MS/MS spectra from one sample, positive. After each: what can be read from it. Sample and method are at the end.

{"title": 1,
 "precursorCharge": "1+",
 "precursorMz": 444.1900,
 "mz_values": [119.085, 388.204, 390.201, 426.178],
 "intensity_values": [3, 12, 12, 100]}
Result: No confident match or formula. Eluted at 8.5 min.

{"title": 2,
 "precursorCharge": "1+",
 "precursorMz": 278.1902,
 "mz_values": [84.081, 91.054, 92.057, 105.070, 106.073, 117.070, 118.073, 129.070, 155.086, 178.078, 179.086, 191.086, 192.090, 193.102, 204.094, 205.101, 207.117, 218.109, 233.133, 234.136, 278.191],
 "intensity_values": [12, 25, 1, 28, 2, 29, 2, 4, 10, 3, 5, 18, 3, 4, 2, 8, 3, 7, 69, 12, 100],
 "annotation": ["C5H10N+ (loss of C15H14)", "C7H7+ (loss of C13H17N)", "", "C8H9+ (loss of C12H15N)", "", "C9H9+ (loss of C11H15N)", "", "C10H9+ (loss of C10H15N)", "C12H11+ (loss of C8H13N)", "", "C14H11+ (loss of C6H13N)", "C15H11+ (loss of C5H13N)", "", "C15H13+ (loss of C5H11N)", "", "C16H13+ (loss of C4H11N)", "C16H15+ (loss of C4H9N)", "C17H14+•", "C18H17+ (loss of C2H7N)", "", "C20H24N+ (precursor)"]}
Result: Composition C20H24N+; not identified further. Likely class: Dibenzocycloheptenes. Eluted at 9.9 min.

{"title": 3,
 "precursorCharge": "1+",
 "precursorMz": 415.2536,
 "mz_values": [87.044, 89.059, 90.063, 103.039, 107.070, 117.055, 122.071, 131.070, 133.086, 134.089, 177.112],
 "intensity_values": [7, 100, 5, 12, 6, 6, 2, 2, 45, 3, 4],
 "annotation": ["C4H7O2+", "C4H9O2+", "", "", "C4H11O3+", "", "", "C6H11O3+", "C6H13O3+", "", "C8H17O4+"]}
Result: C18H38O10, [M+H]+: Nonaethylene glycol or an isomer (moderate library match). OCCOCCOCCOCCOCCOCCOCCOCCOCCO. Compound class: Organooxygen compounds. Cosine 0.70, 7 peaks. Eluted at 5.4 min.

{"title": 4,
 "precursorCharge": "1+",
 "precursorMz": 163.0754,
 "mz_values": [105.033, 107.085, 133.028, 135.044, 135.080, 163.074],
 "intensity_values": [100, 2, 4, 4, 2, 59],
 "annotation": ["C7H5O+ (loss of C3H6O)", "", "", "C8H7O2+ (loss of C2H4)", "", "C10H11O2+ (precursor)"]}
Result: Composition C10H11O2+; not identified further. Eluted at 11.4 min.

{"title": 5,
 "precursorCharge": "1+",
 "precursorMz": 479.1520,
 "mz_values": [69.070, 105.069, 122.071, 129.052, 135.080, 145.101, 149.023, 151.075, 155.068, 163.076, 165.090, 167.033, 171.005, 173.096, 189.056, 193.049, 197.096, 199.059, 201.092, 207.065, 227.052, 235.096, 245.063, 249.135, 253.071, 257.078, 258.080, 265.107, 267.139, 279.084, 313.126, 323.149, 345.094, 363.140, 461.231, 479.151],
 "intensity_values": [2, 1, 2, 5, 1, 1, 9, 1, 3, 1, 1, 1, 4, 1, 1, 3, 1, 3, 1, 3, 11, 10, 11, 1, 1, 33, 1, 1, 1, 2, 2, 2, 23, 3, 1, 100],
 "annotation": ["C5H9+", "", "", "C4H10NaO3+", "", "", "C8H5O3+", "", "C6H12NaO3+", "", "", "", "", "", "", "C10H9O4+", "", "C9H11O5+", "", "C11H11O4+", "C8H12NaO6+", "C13H15O4+", "C8H14NaO7+", "", "", "C13H14NaO4+", "", "", "", "C12H16NaO6+", "C13H22NaO7+ (loss of C8H6O4)", "C17H23O6+ (loss of C4H5NaO5)", "C16H18NaO7+ (loss of C5H10O4)", "C17H24NaO7+ (loss of C4H4O4)", "", "C21H28NaO11+ (precursor)"]}
Result: Likely formula C21H28O11 ([M+Na]+, ion C21H28NaO11+). Eluted at 10.9 min.

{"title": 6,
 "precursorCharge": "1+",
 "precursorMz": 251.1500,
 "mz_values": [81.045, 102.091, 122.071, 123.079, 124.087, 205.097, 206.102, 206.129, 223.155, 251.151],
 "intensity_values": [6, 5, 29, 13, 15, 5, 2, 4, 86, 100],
 "annotation": ["C4H5N2+ (loss of C8H14N2O2)", "C5H12NO+ (loss of C7H7N3O)", "C6H8N3+ (loss of C6H11NO2)", "C6H9N3+•", "C6H10N3+ (loss of C6H9NO2)", "C11H13N2O2+ (loss of CH6N2)", "", "C11H16N3O+ (loss of CH3NO)", "C11H19N4O+ (loss of CO)", "C12H19N4O2+ (precursor)"]}
Result: Likely formula C12H18N4O2 ([M+H]+, ion C12H19N4O2+). Likely class: Diazines. Eluted at 1.2 min.
Possible structures for C12H18N4O2 [M+H]+ (probability): 0.30 CC(=CCCO)N(C=O)Cc1cnc(C)nc1N; 0.06 CCC(=O)C(C)N(C=O)Cc1cnc(C)nc1N (in silico); 0.64 not listed

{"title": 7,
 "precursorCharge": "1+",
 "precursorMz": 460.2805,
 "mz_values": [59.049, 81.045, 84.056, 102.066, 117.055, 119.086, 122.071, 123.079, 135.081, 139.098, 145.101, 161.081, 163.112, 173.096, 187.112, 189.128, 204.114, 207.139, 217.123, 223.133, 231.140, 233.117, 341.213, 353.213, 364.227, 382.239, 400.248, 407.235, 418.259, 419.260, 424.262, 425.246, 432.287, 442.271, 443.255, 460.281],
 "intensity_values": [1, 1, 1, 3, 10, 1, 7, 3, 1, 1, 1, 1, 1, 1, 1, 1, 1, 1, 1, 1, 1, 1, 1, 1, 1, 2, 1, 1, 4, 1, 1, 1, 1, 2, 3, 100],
 "annotation": ["C3H7O+", "C4H5N2+", "C3H6N3+", "C3H8N3O+", "C5H9O3+", "C9H11+", "C6H8N3+", "C6H9N3+•", "C9H11O+", "", "C11H13+", "C7H13O4+", "C11H15O+", "C12H13O+", "C13H15O+", "C13H17O+", "C11H14N3O+", "", "", "C13H19O3+", "", "C14H17O3+", "", "", "C24H30NO2+ (loss of CH8N2O3)", "", "C24H34NO4+ (loss of CH4N2O)", "", "C24H36NO5+ (loss of CH2N2)", "", "", "", "", "C25H36N3O4+ (loss of H2O)", "C25H35N2O5+ (loss of NH3)", "C25H38N3O5+ (precursor)"]}
Result: Ion formula probably C25H38N3O5+. Eluted at 8.4 min.

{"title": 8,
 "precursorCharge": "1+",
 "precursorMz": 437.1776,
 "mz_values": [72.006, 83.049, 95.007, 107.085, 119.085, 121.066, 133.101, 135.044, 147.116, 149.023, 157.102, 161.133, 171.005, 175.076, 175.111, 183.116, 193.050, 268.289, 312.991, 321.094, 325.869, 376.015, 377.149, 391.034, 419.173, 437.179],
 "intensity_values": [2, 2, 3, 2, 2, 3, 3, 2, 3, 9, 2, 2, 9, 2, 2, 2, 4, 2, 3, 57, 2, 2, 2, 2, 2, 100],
 "annotation": ["", "C5H7O+", "", "", "", "C8H9O+", "C10H13+", "", "C11H15+", "C8H5O3+", "", "", "", "C11H11O2+", "", "", "C10H9O4+", "", "", "C14H18NaO7+ (loss of C6H12O2)", "", "", "", "", "", "C20H30NaO9+ (precursor)"]}
Result: Likely formula C20H30O9 ([M+Na]+, ion C20H30NaO9+). Likely class: Benzene and substituted derivatives. Eluted at 12.9 min.
Possible structures for C20H30O9 [M+Na]+ (probability): 0.15 CCOCCOCCOC(=O)c1ccccc1C(=O)OCCOCCOCCO (in silico); 0.15 CCC(CO)(CO)COC(=O)c1ccccc1C(=O)OCCOCCOCCO; 0.70 not listed

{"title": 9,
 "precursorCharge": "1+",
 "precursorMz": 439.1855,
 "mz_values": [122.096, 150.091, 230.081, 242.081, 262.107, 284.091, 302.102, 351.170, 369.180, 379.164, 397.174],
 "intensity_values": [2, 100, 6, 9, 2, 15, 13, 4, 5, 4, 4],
 "annotation": ["", "C9H12NO+", "C13H12NO3+", "C14H12NO3+ (loss of C10H15NO3)", "", "C16H14NO4+ (loss of C8H13NO2)", "C16H16NO5+ (loss of C8H11NO)", "C21H23N2O3+ (loss of C3H4O3)", "C21H25N2O4+ (loss of C3H2O2)", "C22H23N2O4+ (loss of C2H4O2)", ""]}
Result: Composition C24H27N2O6+; not identified further. Eluted at 12.4 min.

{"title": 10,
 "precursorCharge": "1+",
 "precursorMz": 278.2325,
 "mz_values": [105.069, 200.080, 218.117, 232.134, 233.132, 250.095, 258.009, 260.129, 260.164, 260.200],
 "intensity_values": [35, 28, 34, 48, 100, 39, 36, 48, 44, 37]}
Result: Not annotated. Eluted at 9.5 min.

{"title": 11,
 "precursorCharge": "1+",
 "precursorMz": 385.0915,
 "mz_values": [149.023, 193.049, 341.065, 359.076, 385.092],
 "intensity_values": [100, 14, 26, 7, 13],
 "annotation": ["C8H5O3+", "C10H9O4+ (loss of C10H8O4)", "C18H13O7+ (loss of C2H4O)", "C18H15O8+ (loss of C2H2)", "C20H17O8+ (precursor)"]}
Result: Composition C20H17O8+; not identified further. Eluted at 11.7 min.

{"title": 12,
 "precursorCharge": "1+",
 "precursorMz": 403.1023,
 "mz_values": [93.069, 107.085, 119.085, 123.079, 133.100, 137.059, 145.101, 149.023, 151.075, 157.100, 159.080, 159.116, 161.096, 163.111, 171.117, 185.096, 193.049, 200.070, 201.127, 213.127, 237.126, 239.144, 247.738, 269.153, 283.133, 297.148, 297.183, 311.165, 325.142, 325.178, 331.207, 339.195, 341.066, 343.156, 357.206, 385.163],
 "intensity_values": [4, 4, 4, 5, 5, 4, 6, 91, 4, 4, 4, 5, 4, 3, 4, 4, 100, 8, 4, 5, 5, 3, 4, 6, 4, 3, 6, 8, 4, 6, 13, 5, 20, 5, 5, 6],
 "annotation": ["C7H9+", "", "C9H11+", "C8H11O+", "C10H13+", "C8H9O2+", "C11H13+", "C8H5O3+", "", "", "C11H11O+", "C12H15+", "", "", "C13H15+", "C13H13O+", "C10H9O4+", "", "", "", "", "", "", "", "", "", "", "", "", "", "", "", "C18H13O7+ (loss of C2H6O2)", "", "", ""]}
Result: Likely formula C20H18O9 ([M+H]+, ion C20H19O9+). Eluted at 11.6 min.
Possible structures for C20H18O9 [M+H]+ (probability): 0.24 O=C(O)c1ccc(C(=O)OCCOC(=O)c2ccc(C(=O)OCCO)cc2)cc1; 0.05 O=C(O)c1ccccc1C(=O)OCCOCCOC(=O)c1ccccc1C(=O)O; 0.03 O=C(O)c1ccccc1C(=O)OCCOC(=O)c1ccccc1C(=O)OCCO (in silico); 0.68 not listed

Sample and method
Source given for the study: environmental samples
MS platform: Q Exactive
Preparation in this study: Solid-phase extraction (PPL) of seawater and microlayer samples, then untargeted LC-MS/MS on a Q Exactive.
Setting: seaspray mesocosm
Extract: solid-phase extraction (PPL)
Material: dissolved organic matter
Title: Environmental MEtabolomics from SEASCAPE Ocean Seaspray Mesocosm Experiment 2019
